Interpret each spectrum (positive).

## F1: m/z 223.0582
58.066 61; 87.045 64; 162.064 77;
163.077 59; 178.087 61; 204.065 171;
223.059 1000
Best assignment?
Unknown. Elutes at 0.5 min.

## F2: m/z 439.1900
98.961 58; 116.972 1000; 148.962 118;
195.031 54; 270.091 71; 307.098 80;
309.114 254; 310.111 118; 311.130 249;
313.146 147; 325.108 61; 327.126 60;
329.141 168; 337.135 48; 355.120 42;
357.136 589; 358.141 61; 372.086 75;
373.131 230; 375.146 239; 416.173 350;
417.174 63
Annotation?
No annotation. Elutes at 7.0 min.

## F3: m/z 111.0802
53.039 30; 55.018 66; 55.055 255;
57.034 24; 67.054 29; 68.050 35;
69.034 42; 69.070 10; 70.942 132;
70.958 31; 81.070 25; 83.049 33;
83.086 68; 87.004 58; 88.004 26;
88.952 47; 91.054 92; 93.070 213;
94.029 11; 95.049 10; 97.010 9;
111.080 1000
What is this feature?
The ion is C7H11O+. Elutes at 2.0 min.
Peak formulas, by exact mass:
- m/z 53.039 C4H5+
- m/z 55.018 C3H3O+
- m/z 55.055 C4H7+
- m/z 57.034 C3H5O+
- m/z 67.054 C5H7+
- m/z 69.034 C4H5O+
- m/z 81.070 C6H9+
- m/z 83.049 C5H7O+
- m/z 83.086 C6H11+
- m/z 93.070 C7H9+
- m/z 95.049 C6H7O+
- m/z 111.080 C7H11O+ precursor

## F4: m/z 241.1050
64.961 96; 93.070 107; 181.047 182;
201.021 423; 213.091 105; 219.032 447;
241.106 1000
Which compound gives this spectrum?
Unknown. Elutes at 2.0 min.

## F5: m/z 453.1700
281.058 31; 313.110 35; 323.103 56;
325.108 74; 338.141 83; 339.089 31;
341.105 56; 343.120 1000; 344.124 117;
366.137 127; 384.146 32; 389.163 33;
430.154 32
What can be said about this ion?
Unassigned. Elutes at 6.1 min.

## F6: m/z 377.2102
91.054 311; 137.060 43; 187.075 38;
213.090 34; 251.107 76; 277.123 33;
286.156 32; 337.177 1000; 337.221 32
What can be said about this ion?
Unassigned. Elutes at 6.0 min.

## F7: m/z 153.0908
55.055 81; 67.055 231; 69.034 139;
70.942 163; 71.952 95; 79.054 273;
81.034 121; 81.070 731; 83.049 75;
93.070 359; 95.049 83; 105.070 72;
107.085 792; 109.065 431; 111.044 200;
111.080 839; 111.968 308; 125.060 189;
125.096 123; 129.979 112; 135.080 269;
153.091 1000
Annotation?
The ion is C9H13O2+. Elutes at 2.0 min.
Peak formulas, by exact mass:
- m/z 55.055 C4H7+
- m/z 67.055 C5H7+
- m/z 69.034 C4H5O+
- m/z 79.054 C6H7+
- m/z 81.034 C5H5O+
- m/z 81.070 C6H9+
- m/z 83.049 C5H7O+
- m/z 93.070 C7H9+
- m/z 95.049 C6H7O+
- m/z 105.070 C8H9+
- m/z 107.085 C8H11+
- m/z 109.065 C7H9O+
- m/z 111.044 C6H7O2+
- m/z 111.080 C7H11O+
- m/z 125.060 C7H9O2+
- m/z 125.096 C8H13O+
- m/z 135.080 C9H11O+
- m/z 153.091 C9H13O2+ precursor

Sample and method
Mass spectrometer: Q Exactive
Preparation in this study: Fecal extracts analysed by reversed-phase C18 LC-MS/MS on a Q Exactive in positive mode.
Run type: medium control
Data set: ONR Primary - Rat - fecal
Repository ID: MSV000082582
